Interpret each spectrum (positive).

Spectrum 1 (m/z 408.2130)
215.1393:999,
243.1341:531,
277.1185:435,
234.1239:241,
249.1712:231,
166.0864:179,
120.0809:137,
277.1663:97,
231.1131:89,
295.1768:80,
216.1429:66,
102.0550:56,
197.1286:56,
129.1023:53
Ion C20H30N3O6+, likely [M+H]+ of C20H29N3O6; structure open. RT 2.8 min.
Peak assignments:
277.1185 = C14H17N2O4+
243.1341 = C11H19N2O4+
234.1239 = C12H16N3O2+
231.1131 = C13H15N2O2+
215.1393 = C10H19N2O3+
197.1286 = C10H17N2O2+
166.0864 = C9H12NO2+
102.0550 = C4H8NO2+

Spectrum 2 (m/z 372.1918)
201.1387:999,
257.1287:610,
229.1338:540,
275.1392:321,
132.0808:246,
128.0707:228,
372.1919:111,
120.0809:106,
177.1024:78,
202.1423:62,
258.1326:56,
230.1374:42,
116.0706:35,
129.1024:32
Ion C20H26N3O4+, likely [M+H]+ of C20H25N3O4; structure open. Class: Carboxylic acids and derivatives. RT 2.9 min.
Peak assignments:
372.1919 = precursor
275.1392 = C15H19N2O3+
257.1287 = C15H17N2O2+
229.1338 = C14H17N2O+
201.1387 = C13H17N2+
177.1024 = C10H13N2O+
132.0808 = C9H10N+
128.0707 = C6H10NO2+

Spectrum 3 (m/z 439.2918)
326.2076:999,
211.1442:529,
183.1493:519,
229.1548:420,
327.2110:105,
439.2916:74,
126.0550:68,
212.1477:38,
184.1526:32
Ion C22H39N4O5+, likely [M+H]+ of C22H38N4O5; structure open. Class: Polypeptides. RT 2.9 min.
Possible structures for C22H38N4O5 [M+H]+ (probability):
CC(C)CC(N)C(=O)N1CCCC1C(=O)N1CCCC1C(=O)NC(CC(C)C)C(=O)O: 0.09
CCC(C)C(N)C(=O)N1CCCC1C(=O)N1CCCC1C(=O)NC(CC(C)C)C(=O)O (in silico): 0.07
CCC(C)C(NC(=O)C1CCCN1C(=O)C1CCCN1C(=O)C(N)CC(C)C)C(=O)O (in silico): 0.04
CCC(C)C(N)C(=O)N1CCCC1C(=O)N1CCCC1C(=O)NC(C(=O)O)C(C)CC (in silico): 0.04
not listed: 0.76
Peak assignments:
439.2916 = precursor
326.2076 = C16H28N3O4+
229.1548 = C11H21N2O3+
211.1442 = C11H19N2O2+
183.1493 = C10H19N2O+
126.0550 = C6H8NO2+

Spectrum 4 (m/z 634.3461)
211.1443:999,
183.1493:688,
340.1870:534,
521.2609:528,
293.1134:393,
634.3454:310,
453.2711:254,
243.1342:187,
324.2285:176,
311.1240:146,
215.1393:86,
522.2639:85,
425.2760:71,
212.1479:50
Ion C31H48N5O9+, likely [M+H]+ of C31H47N5O9; structure open. RT 2.9 min.
Peak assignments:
634.3454 = precursor
521.2609 = C25H37N4O8+
453.2711 = C22H37N4O6+
340.1870 = C16H26N3O5+
324.2285 = C17H30N3O3+
311.1240 = C14H19N2O6+
293.1134 = C14H17N2O5+
243.1342 = C11H19N2O4+
215.1393 = C10H19N2O3+
211.1443 = C11H19N2O2+
183.1493 = C10H19N2O+

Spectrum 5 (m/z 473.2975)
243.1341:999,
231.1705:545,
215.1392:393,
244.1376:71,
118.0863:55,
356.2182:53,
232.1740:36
Ion C22H41N4O7+, likely [M+H]+ of C22H40N4O7; structure open. RT 2.9 min.
Peak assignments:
356.2182 = C17H30N3O5+
243.1341 = C11H19N2O4+
231.1705 = C11H23N2O3+
215.1392 = C10H19N2O3+
118.0863 = C5H12NO2+

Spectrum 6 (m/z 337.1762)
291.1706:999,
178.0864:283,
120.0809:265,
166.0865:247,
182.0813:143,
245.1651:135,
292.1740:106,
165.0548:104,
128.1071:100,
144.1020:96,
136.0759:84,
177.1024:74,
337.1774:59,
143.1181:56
Ion C17H25N2O5+, likely [M+H]+ of C17H24N2O5; structure open. RT 2.9 min.
Peak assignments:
337.1774 = precursor
291.1706 = C16H23N2O3+
245.1651 = C15H21N2O+
182.0813 = C9H12NO3+
178.0864 = C10H12NO2+
177.1024 = C10H13N2O+
166.0865 = C9H12NO2+
165.0548 = C9H9O3+
144.1020 = C7H14NO2+
143.1181 = C7H15N2O+
136.0759 = C8H10NO+
128.1071 = C7H14NO+

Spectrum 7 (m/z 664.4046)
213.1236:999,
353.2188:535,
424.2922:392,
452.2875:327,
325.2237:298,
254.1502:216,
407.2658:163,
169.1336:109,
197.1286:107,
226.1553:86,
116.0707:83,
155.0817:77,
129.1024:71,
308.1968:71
Ion C32H54N7O8+, likely [M+H]+ of C32H53N7O8; structure open. Class: Polypeptides. RT 3.0 min.
Peak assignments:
452.2875 = C22H38N5O5+
353.2188 = C17H29N4O4+
308.1968 = C16H26N3O3+
254.1502 = C12H20N3O3+
226.1553 = C11H20N3O2+
213.1236 = C10H17N2O3+
197.1286 = C10H17N2O2+
169.1336 = C9H17N2O+
155.0817 = C7H11N2O2+
116.0707 = C5H10NO2+

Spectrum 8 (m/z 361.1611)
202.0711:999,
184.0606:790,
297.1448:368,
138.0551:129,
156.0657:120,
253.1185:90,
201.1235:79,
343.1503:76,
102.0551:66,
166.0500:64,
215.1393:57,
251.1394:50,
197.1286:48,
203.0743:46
Ion C15H25N2O8+, likely [M+H]+ of C15H24N2O8; structure open. Class: Carboxylic acids and derivatives. RT 3.0 min.
Peak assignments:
343.1503 = C15H23N2O7+
297.1448 = C14H21N2O5+
253.1185 = C12H17N2O4+
251.1394 = C13H19N2O3+
215.1393 = C10H19N2O3+
202.0711 = C8H12NO5+
201.1235 = C9H17N2O3+
197.1286 = C10H17N2O2+
184.0606 = C8H10NO4+
166.0500 = C8H8NO3+
156.0657 = C7H10NO3+
138.0551 = C7H8NO2+
102.0551 = C4H8NO2+

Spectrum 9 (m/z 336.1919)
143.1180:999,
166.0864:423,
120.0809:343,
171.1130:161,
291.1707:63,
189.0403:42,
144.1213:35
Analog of Valylphenylalanine (CC(C)C(N)C(=O)NC(Cc1ccccc1)C(=O)O); mass difference +71.0371, +C3H5NO. Ion C17H26N3O4+, neutral C17H25N3O4. The formula is firmer than the structure. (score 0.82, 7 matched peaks). RT 3.0 min.
Peak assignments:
166.0864 = C9H12NO2+
143.1180 = C7H15N2O+

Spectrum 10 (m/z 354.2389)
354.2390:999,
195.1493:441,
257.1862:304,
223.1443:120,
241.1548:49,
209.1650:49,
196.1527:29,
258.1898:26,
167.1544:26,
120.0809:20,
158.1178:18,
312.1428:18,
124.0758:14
Ion C18H32N3O4+, likely [M+H]+ of C18H31N3O4; structure open. Class: Carboxylic acids and derivatives. RT 3.0 min.
Peak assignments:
354.2390 = precursor
257.1862 = C13H25N2O3+
241.1548 = C12H21N2O3+
223.1443 = C12H19N2O2+
209.1650 = C12H21N2O+
195.1493 = C11H19N2O+
167.1544 = C10H19N2+
158.1178 = C8H16NO2+

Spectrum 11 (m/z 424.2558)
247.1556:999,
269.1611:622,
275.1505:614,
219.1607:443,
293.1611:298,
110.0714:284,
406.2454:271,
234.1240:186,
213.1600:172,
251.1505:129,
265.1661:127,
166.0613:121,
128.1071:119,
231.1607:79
Ion C20H34N5O5+, likely [M+H]+ of C20H33N5O5; structure open. Class: Polypeptides. RT 3.0 min.
Peak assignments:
406.2454 = C20H32N5O4+
293.1611 = C14H21N4O3+
275.1505 = C14H19N4O2+
269.1611 = C12H21N4O3+
265.1661 = C13H21N4O2+
251.1505 = C12H19N4O2+
247.1556 = C13H19N4O+
234.1240 = C12H16N3O2+
231.1607 = C13H19N4+
219.1607 = C12H19N4+
213.1600 = C11H21N2O2+
166.0613 = C7H8N3O2+
128.1071 = C7H14NO+
110.0714 = C5H8N3+

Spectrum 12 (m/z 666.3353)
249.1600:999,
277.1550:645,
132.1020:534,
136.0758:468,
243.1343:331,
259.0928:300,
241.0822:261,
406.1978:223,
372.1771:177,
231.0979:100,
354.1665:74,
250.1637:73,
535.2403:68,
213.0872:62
Ion C31H48N5O11+, likely [M+H]+ of C31H47N5O11; structure open. RT 3.0 min.
Peak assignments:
535.2403 = C25H35N4O9+
406.1978 = C20H28N3O6+
372.1771 = C16H26N3O7+
354.1665 = C16H24N3O6+
277.1550 = C15H21N2O3+
259.0928 = C10H15N2O6+
249.1600 = C14H21N2O2+
243.1343 = C11H19N2O4+
241.0822 = C10H13N2O5+
231.0979 = C9H15N2O5+
213.0872 = C9H13N2O4+
136.0758 = C8H10NO+
132.1020 = C6H14NO2+

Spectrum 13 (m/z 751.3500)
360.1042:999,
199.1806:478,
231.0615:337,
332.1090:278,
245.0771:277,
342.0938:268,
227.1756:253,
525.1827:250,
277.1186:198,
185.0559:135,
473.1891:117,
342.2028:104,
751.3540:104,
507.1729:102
Ion C34H51N6O13+, likely [M+H]+ of C34H50N6O13; structure open. Class: Carboxylic acids and derivatives. RT 3.0 min.
Peak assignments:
751.3540 = precursor
525.1827 = C22H29N4O11+
507.1729 = C22H27N4O10+
473.1891 = C19H29N4O10+
360.1042 = C13H18N3O9+
342.2028 = C16H28N3O5+
342.0938 = C13H16N3O8+
332.1090 = C12H18N3O8+
277.1186 = C14H17N2O4+
245.0771 = C9H13N2O6+
231.0615 = C8H11N2O6+
227.1756 = C12H23N2O2+
199.1806 = C11H23N2O+
185.0559 = C7H9N2O4+

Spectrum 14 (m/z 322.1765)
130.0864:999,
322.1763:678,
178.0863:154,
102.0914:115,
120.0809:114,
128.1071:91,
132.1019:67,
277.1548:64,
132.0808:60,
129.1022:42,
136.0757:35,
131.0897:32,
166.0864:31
Ion formula C16H24N3O4+; adduct and structure open. RT 3.0 min.
Peak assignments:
322.1763 = precursor
277.1548 = C15H21N2O3+
178.0863 = C10H12NO2+
132.1019 = C6H14NO2+
132.0808 = C9H10N+
130.0864 = C6H12NO2+
128.1071 = C7H14NO+
102.0914 = C5H12NO+

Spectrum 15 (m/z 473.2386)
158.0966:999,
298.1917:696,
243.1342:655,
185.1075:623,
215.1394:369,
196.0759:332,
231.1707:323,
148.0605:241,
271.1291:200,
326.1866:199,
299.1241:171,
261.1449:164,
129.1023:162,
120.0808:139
Ion C24H33N4O6+, likely [M+H]+ of C24H32N4O6; structure open. RT 3.0 min.
Peak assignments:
326.1866 = C19H24N3O2+
299.1241 = C13H19N2O6+
298.1917 = C18H24N3O+
271.1291 = C12H19N2O5+
261.1449 = C11H21N2O5+
243.1342 = C11H19N2O4+
231.1707 = C11H23N2O3+
215.1394 = C10H19N2O3+
196.0759 = C13H10NO+
185.1075 = C12H13N2+
158.0966 = C11H12N+
148.0605 = C5H10NO4+

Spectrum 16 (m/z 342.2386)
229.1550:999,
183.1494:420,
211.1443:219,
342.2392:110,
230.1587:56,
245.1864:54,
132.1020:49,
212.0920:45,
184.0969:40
diprotin A, CCC(C)C(N)C(=O)N1CCCC1C(=O)NC(C(=O)O)C(C)CC or a close isomer (C17H31N3O4, [M+H]+). Class: Carboxylic acids and derivatives. RT 3.0 min.
Possible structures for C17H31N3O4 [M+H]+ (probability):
diprotin A, CCC(C)C(N)C(=O)N1CCCC1C(=O)NC(C(=O)O)C(C)CC: 0.19
Leu-Pro-Ile, CCC(C)C(NC(=O)C1CCCN1C(=O)C(N)CC(C)C)C(=O)O: 0.07
Ile-Pro-Leu, CCC(C)C(N)C(=O)N1CCCC1C(=O)NC(CC(C)C)C(=O)O: 0.06
Leu-Pro-Leu, CC(C)CC(N)C(=O)N1CCCC1C(=O)NC(CC(C)C)C(=O)O: 0.05
not listed: 0.63
Peak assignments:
342.2392 = precursor
245.1864 = C12H25N2O3+
229.1550 = C11H21N2O3+
212.0920 = C10H14NO4+
211.1443 = C11H19N2O2+
184.0969 = C9H14NO3+
183.1494 = C10H19N2O+
132.1020 = C6H14NO2+

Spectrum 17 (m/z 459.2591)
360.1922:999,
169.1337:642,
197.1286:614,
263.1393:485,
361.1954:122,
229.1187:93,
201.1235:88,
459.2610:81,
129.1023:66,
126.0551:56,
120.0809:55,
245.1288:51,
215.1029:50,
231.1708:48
Ion C24H35N4O5+, likely [M+H]+ of C24H34N4O5; structure open. RT 3.0 min.
Possible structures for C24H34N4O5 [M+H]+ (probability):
CC(C)C(N)C(=O)N1CCCC1C(=O)N1CCCC1C(=O)NC(Cc1ccccc1)C(=O)O (in silico): 0.23
not listed: 0.77
Peak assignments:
459.2610 = precursor
360.1922 = C19H26N3O4+
263.1393 = C14H19N2O3+
245.1288 = C14H17N2O2+
231.1708 = C11H23N2O3+
229.1187 = C10H17N2O4+
215.1029 = C9H15N2O4+
201.1235 = C9H17N2O3+
197.1286 = C10H17N2O2+
169.1337 = C9H17N2O+
126.0551 = C6H8NO2+

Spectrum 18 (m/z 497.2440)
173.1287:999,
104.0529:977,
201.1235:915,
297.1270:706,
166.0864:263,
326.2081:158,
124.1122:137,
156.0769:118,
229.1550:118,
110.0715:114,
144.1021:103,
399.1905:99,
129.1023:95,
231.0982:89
Ion C23H37N4O6S+, likely [M+H]+ of C23H36N4O6S; structure open. RT 3.1 min.
Peak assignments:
399.1905 = C22H27N2O5+
326.2081 = C16H28N3O4+
297.1270 = C14H21N2O3S+
231.0982 = C9H15N2O5+
229.1550 = C11H21N2O3+
201.1235 = C9H17N2O3+
173.1287 = C8H17N2O2+
166.0864 = C9H12NO2+
156.0769 = C6H10N3O2+
144.1021 = C7H14NO2+
124.1122 = C8H14N+
110.0715 = C5H8N3+
104.0529 = C4H10NS+

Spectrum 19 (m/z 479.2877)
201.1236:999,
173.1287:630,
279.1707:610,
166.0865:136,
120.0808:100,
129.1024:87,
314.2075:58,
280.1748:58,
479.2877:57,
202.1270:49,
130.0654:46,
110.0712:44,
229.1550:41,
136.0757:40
Ion C24H39N4O6+, likely [M+H]+ of C24H38N4O6; structure open. Class: Polypeptides. RT 3.2 min.
Peak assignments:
479.2877 = precursor
314.2075 = C15H28N3O4+
279.1707 = C15H23N2O3+
229.1550 = C11H21N2O3+
201.1236 = C9H17N2O3+
173.1287 = C8H17N2O2+
166.0865 = C9H12NO2+
136.0757 = C8H10NO+
130.0654 = C9H8N+
110.0712 = C5H8N3+

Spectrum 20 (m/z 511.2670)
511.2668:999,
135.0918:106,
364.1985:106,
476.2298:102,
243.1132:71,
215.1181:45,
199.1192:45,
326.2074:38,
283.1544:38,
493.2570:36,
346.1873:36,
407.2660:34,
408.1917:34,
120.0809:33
Ion C26H35N6O5+, likely [M+H]+ of C26H34N6O5; structure open. Class: Polypeptides. RT 3.2 min.
Peak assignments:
511.2668 = precursor
493.2570 = C26H33N6O4+
476.2298 = C26H30N5O4+
408.1917 = C23H26N3O4+
364.1985 = C17H26N5O4+
346.1873 = C17H24N5O3+
326.2074 = C16H28N3O4+
243.1132 = C14H15N2O2+
215.1181 = C13H15N2O+
199.1192 = C8H15N4O2+
135.0918 = C8H11N2+

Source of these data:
Sample origin: Mycobacterium sp. YR708
Instrument: Q Exactive
Material: culture supernatant
Strain: Mycobacterium sp. YR708
Extract: methanol-water (1:1)
Medium: R2A
Method: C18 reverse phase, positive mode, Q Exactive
Project: Populus trees 153 microbial isolates
Accession: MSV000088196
